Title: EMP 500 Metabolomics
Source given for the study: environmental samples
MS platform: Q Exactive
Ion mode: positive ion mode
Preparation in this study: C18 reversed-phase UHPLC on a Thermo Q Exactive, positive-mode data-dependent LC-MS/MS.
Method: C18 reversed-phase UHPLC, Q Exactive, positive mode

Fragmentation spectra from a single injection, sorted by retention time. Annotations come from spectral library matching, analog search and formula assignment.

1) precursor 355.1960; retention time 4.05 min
strong (>30%): 73.0286 [C3H5O2+] 89.0598 [C4H9O2+] 133.0859
medium (5-30%): 73.0650 [C4H9O+] 87.0441 [C4H7O2+] 103.0754 [C5H11O2+] 177.1120 [C8H17O4+]
weak (<5%): 59.0496 [C3H7O+] 81.0702 [C6H9+] 107.0857 109.1014 327.2005 [C14H31O8+ (loss of CO)]
Which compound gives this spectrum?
C15H31O9+; most likely C15H30O9 as [M+H]+. No structure assigned.
Candidates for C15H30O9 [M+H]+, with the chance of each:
- O=COCCOCCOCCOCCOCCOCCOCCO (in silico) (13%)
- O=C(O)CCOCCOCCOCCOCCOCCOCCO (4%)
- other (83%)

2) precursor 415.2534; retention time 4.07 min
strong (>30%): 89.0598 [C4H9O2+] 133.0859
medium (5-30%): 87.0441 [C4H7O2+] 177.1122 [C8H17O4+]
weak (<5%): 73.0287 119.0856 133.0651
Best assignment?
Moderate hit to Nonaethylene glycol, OCCOCCOCCOCCOCCOCCOCCOCCOCCO; C18H38O10 as [M+H]+. The formula is firmer than the structure.

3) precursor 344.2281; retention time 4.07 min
strong (>30%): 89.0598 [C4H9O2+ (piece *CCOCCO)] 133.0859
medium (5-30%): 145.1011 [C11H13+] 177.1122 [C8H17O4+ (piece *CCOCCOCCOCCO)] 327.2009 [C14H31O8+ (loss of NH3)]
weak (<5%): 87.0441 [C4H7O2+] 93.0697 95.0856 107.0856 [C8H11+] 239.1490 283.1746
Annotation?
Best structure, with high confidence: heptaethylene glycol, OCCOCCOCCOCCOCCOCCOCCO (C14H30O8, [M+NH4]+).
Candidates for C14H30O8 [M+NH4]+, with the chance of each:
- heptaethylene glycol, OCCOCCOCCOCCOCCOCCOCCO (94%)
- other (6%)

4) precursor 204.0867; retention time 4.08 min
strong (>30%): 60.0448 [C2H6NO+] 96.0444 [C5H6NO+] 97.0284 [C5H5O2+] 114.0550 [C5H8NO2+ (loss of C3H6O3)] 126.0550 [C6H8NO2+ (loss of C2H6O3)] 204.0867 [precursor]
medium (5-30%): 68.0498 [C4H6N+] 73.0286 [C3H5O2+] 84.0445 [C4H6NO+] 85.0285 [C4H5O2+] 109.0285 [C6H5O2+ (loss of C2H9NO3)] 110.0600 [C6H8NO+ (loss of C2H6O4)] 113.9636 127.0391 [C6H7O3+ (loss of C2H7NO2)] 138.0550 [C7H8NO2+ (loss of CH6O3)] 144.0658 [C6H10NO3+ (loss of C2H4O2)] 145.0497 [C6H9O4+ (loss of C2H5NO)] 156.0652 [C7H10NO3+ (loss of CH4O2)] 168.0655 [C8H10NO3+ (loss of 2 H2O)] 186.0765 [C8H12NO4+ (loss of H2O)]
weak (<5%): 61.0288 [C2H5O2+] 98.0600 [C5H8NO+] 99.0441 [C5H7O2+] 115.0387 [C5H7O3+ (loss of C3H7NO2)] 117.0545 122.0599 [C7H8NO+ (loss of CH6O4)] 131.9743 150.0548 [C8H8NO2+ (loss of 3 H2O)]
Best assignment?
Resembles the [M+H-H2O]+ spectrum of Glucosamine (NC1C(O)OC(CO)C(O)C1O, m/z 162.0761); the precursor differs by +C2H2O. That gives C8H14NO5+. The scaffold is a hypothesis.

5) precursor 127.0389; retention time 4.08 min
strong (>30%): 81.0336 [C5H5O+ (loss of CH2O2)] 109.0284 [C6H5O2+ (loss of H2O)]
medium (5-30%): 127.0389 [precursor]
weak (<5%): 110.0317
What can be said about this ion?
Ion formula C6H7O3+; adduct and structure open.

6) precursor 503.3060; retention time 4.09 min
strong (>30%): 89.0597 [C4H9O2+ (piece *CCOCCO)] 133.0859
medium (5-30%): 73.0287 87.0441 [C4H7O2+] 177.1122 [C8H17O4+ (piece *CCOCCOCCOCCO)]
weak (<5%): 447.3464
What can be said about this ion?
undecaethylene glycol, C22H46O12, [M+H]+, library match (level 2). SMILES O(CCOCCOCCOCCOCCO)CCOCCOCCOCCOCCOCCO. (Organic oxygen compounds > Organooxygen compounds)

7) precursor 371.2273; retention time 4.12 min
strong (>30%): 89.0597 [C4H9O2+] 133.0859
medium (5-30%): 73.0286 [C3H5O2+] 85.0285 [C4H5O2+] 177.1121 [C8H17O4+]
weak (<5%): 87.0441 [C4H7O2+]
Which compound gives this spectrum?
Ion formula C16H35O9+; adduct and structure open. Likely class: Organooxygen compounds.

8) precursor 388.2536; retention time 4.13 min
strong (>30%): 89.0597 [C4H9O2+ (piece *CCOCCO)] 133.0859
medium (5-30%): 177.1123 [C8H17O4+ (piece *CCOCCOCCOCCO)] 371.2276 [C16H35O9+ (loss of NH3)]
weak (<5%): 87.0441 [C4H7O2+] 327.2007
Annotation?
Best structure, with high confidence: Octaethylene glycol, OCCOCCOCCOCCOCCOCCOCCOCCO (C16H34O9, [M+NH4]+). Likely class: Organooxygen compounds.
Candidates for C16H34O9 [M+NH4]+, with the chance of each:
- Octaethylene glycol, OCCOCCOCCOCCOCCOCCOCCOCCO (90%)
- other (10%)

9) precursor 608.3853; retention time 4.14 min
strong (>30%): 89.0598 [C4H9O2+] 133.0860
medium (5-30%): 87.0442 [C4H7O2+] 177.1122 [C8H17O4+]
weak (<5%): 131.0703
Which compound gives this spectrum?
Tentative: HO-PEG13-OH (C26H54O14, [M+NH4]+), OCCOCCOCCOCCOCCOCCOCCOCCOCCOCCOCCOCCOCCO, or a close isomer.

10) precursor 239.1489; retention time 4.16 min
strong (>30%): 89.0597 [C4H9O2+] 133.0859
medium (5-30%): 73.0287 [C3H5O2+] 195.1225 [C8H19O5+ (loss of C2H4O)] 239.1485 [precursor]
weak (<5%): 107.0702 151.0966 177.1124
What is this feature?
Ion formula C10H23O6+; adduct and structure open. Likely class: Organooxygen compounds. May be an in-source fragment.

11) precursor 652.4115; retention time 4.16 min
strong (>30%): 89.0598 [C4H9O2+] 133.0860
medium (5-30%): 87.0441 [C4H7O2+] 177.1123 [C8H17O4+]
weak (<5%): 131.0704 [C6H11O3+]
What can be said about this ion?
Tentative: HO-PEG14-OH (C28H58O15, [M+NH4]+), OCCOCCOCCOCCOCCOCCOCCOCCOCCOCCOCCOCCOCCOCCO, or a close isomer.

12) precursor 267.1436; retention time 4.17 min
strong (>30%): 73.0287 [C3H5O2+] 89.0597 [C4H9O2+] 133.0859
medium (5-30%): 87.0442 [C4H7O2+] 195.1219 [C8H19O5+ (loss of C3H4O2)] 239.1490 [C10H23O6+ (loss of CO)]
weak (<5%): 69.0702 119.0855 151.0956 [C6H15O4+] 177.1124 [C8H17O4+ (loss of C3H6O3)] 207.1173
What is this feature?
C11H23O7+; most likely C11H22O7 as [M+H]+. No structure assigned.
Candidates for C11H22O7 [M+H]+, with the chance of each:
- O=COCCOCCOCCOCCOCCO (in silico) (22%)
- other (78%)

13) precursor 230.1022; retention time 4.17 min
strong (>30%): 104.0706 [C4H10NO2+] 230.1024 [precursor]
medium (5-30%): 56.0500 [C3H6N+] 57.0338 [C3H5O+] 69.0338 [C4H5O+] 98.0600 [C5H8NO+] 99.0440 [C5H7O2+] 126.0549 [C6H8NO2+] 132.0655 [C5H10NO3+ (loss of C5H6O2)] 184.0970 [C9H14NO3+ (loss of CH2O2)] 200.0917 [C9H14NO4+ (loss of CH2O)] 202.1070 [C9H16NO4+ (loss of CO)] 212.0917 [C10H14NO4+ (loss of H2O)]
weak (<5%): 108.0446 [C6H6NO+] 148.0870 158.0813 189.1133
What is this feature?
Ion formula C10H16NO5+; adduct and structure open.

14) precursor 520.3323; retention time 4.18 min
strong (>30%): 89.0598 [C4H9O2+ (piece *CCOCCO)] 133.0859
medium (5-30%): 87.0441 [C4H7O2+] 177.1122 [C8H17O4+ (piece *CCOCCOCCOCCO)] 503.3066 [C22H47O12+ (loss of NH3)]
Annotation?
Level 2: undecaethylene glycol | C22H46O12 | [M+NH4]+ | OCCOCCOCCOCCOCCOCCOCCOCCOCCOCCOCCO. Class: Organooxygen compounds.

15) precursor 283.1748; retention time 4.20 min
strong (>30%): 89.0598 [C4H9O2+] 133.0859
medium (5-30%): 57.0703 73.0287 177.1122 [C8H17O4+] 195.1380 239.1489 [C10H23O6+ (loss of C2H4O)]
weak (<5%): 87.0441 [C4H7O2+] 109.1012 283.1723 [precursor]
Which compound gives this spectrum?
Formula C12H26O7, ion [M+H]+. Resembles Hexaethylene glycol (C(COCCOCCOCCOCCO)OCCO) but not peak for peak; possibly an isomer.

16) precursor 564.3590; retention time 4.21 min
strong (>30%): 89.0597 [C4H9O2+ (piece *CCOCCO)] 133.0859
medium (5-30%): 87.0441 [C4H7O2+] 177.1121 [C8H17O4+ (piece *CCOCCOCCOCCO)]
weak (<5%): 131.0703 [C6H11O3+]
What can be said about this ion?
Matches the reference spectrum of dodecaethylene glycol. Formula C24H50O13, ion [M+NH4]+, structure OCCOCCOCCOCCOCCOCCOCCOCCOCCOCCOCCOCCO. (Organic oxygen compounds > Organooxygen compounds)

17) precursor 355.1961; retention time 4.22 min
strong (>30%): 73.0286 [C3H5O2+] 89.0597 [C4H9O2+] 133.0859
medium (5-30%): 177.1124 [C8H17O4+]
weak (<5%): 81.0702 [C6H9+] 87.0442 95.0857 117.0548 308.8995 327.2001
What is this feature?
C15H31O9+; most likely C15H30O9 as [M+H]+. No structure assigned. Likely class: Carboxylic acids and derivatives.
Candidates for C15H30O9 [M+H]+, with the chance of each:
- O=COCCOCCOCCOCCOCCOCCOCCO (in silico) (22%)
- other (78%)

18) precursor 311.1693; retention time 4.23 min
strong (>30%): 73.0286 [C3H5O2+] 89.0597 [C4H9O2+] 133.0860
medium (5-30%): 95.0855 [C7H11+] 177.1121 [C8H17O4+] 283.1742 [C12H27O7+ (loss of CO)] 293.2113
weak (<5%): 57.0704 81.0700 83.0858 87.0442 109.1015 [C8H13+] 239.1497
Which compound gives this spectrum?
C13H27O8+; most likely C13H26O8 as [M+H]+. No structure assigned. Likely class: Carboxylic acids and derivatives.
Candidates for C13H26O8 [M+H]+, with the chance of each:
- O=COCCOCCOCCOCCOCCOCCO (57%)
- O=C(O)CCOCCOCCOCCOCCOCCO (3%)
- other (40%)
